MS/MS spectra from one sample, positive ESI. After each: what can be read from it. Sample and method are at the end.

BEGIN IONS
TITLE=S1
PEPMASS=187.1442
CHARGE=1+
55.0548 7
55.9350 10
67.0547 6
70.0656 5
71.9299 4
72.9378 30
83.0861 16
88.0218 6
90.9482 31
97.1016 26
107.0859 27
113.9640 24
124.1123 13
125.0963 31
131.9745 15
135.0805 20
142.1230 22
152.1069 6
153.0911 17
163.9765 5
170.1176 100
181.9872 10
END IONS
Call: Ion formula C9H19N2O2+; adduct and structure open. Elutes at 3.0 min.
Peak assignments: 170.1176 = C9H16NO2+; 152.1069 = C9H14NO+; 142.1230 = C8H16NO+; 125.0963 = C8H13O+; 124.1123 = C8H14N+; 107.0859 = C8H11+; 97.1016 = C7H13+; 83.0861 = C6H11+; 70.0656 = C4H8N+; 67.0547 = C5H7+; 55.0548 = C4H7+
Candidates for C9H18N2O2 [M+H]+, with the chance of each: 37% nonanediamide, NC(=O)CCCCCCCC(N)=O; 63% none of these

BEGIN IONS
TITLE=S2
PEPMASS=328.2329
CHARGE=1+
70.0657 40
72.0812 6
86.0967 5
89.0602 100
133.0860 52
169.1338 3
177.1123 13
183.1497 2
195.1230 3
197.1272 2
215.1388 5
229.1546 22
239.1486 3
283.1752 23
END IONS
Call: Ion formula C14H34NO7+; adduct and structure open. Likely class: Organooxygen compounds. Elutes at 3.0 min.
Peak assignments: 283.1752 = C12H27O7+; 177.1123 = C8H17O4+; 133.0860 = C6H13O3+; 89.0602 = C4H9O2+

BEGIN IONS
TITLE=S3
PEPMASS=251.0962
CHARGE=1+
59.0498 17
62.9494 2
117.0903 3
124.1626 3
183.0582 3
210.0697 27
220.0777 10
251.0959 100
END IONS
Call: Not annotated. Elutes at 3.0 min.

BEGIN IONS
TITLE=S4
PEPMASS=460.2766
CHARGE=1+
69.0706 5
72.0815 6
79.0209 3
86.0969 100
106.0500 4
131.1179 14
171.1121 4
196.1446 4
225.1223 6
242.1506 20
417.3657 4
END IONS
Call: Ion C20H38N5O7+, likely [M+H]+ of C20H37N5O7; structure open. Elutes at 3.1 min.
Peak assignments: 242.1506 = C11H20N3O3+; 131.1179 = C6H15N2O+; 106.0500 = C3H8NO3+; 86.0969 = C5H12N+; 72.0815 = C4H10N+; 69.0706 = C5H9+

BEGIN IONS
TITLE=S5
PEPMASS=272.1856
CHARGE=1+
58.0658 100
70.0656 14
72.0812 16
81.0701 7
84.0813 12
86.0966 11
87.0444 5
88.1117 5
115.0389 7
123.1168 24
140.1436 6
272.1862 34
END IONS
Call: Ion C14H26NO4+, likely [M+H]+ of C14H25NO4; structure open. Elutes at 3.1 min.
Peak assignments: 272.1862 = precursor; 140.1436 = C9H18N+; 123.1168 = C9H15+; 115.0389 = C5H7O3+; 88.1117 = C5H14N+; 87.0444 = C4H7O2+; 86.0966 = C5H12N+; 84.0813 = C5H10N+; 81.0701 = C6H9+; 72.0812 = C4H10N+; 70.0656 = C4H8N+; 58.0658 = C3H8N+
Candidates for C14H25NO4 [M+H]+, with the chance of each: 25% COC(=O)CCC(=O)OC1CC(C)(C)NC(C)(C)C1; 23% CC1(C)CC(OC(=O)CCCC(=O)O)CC(C)(C)N1; 4% CC(CC(=O)OC1CC(C)(C)NC(C)(C)C1)C(=O)O; 48% none of these

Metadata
Species: Mastigocladus laminosus SAG 4.840
MS platform: Q Exactive HF
This injection: setting: shaking flask culture; material: culture supernatant; extract: solid phase extraction
Title: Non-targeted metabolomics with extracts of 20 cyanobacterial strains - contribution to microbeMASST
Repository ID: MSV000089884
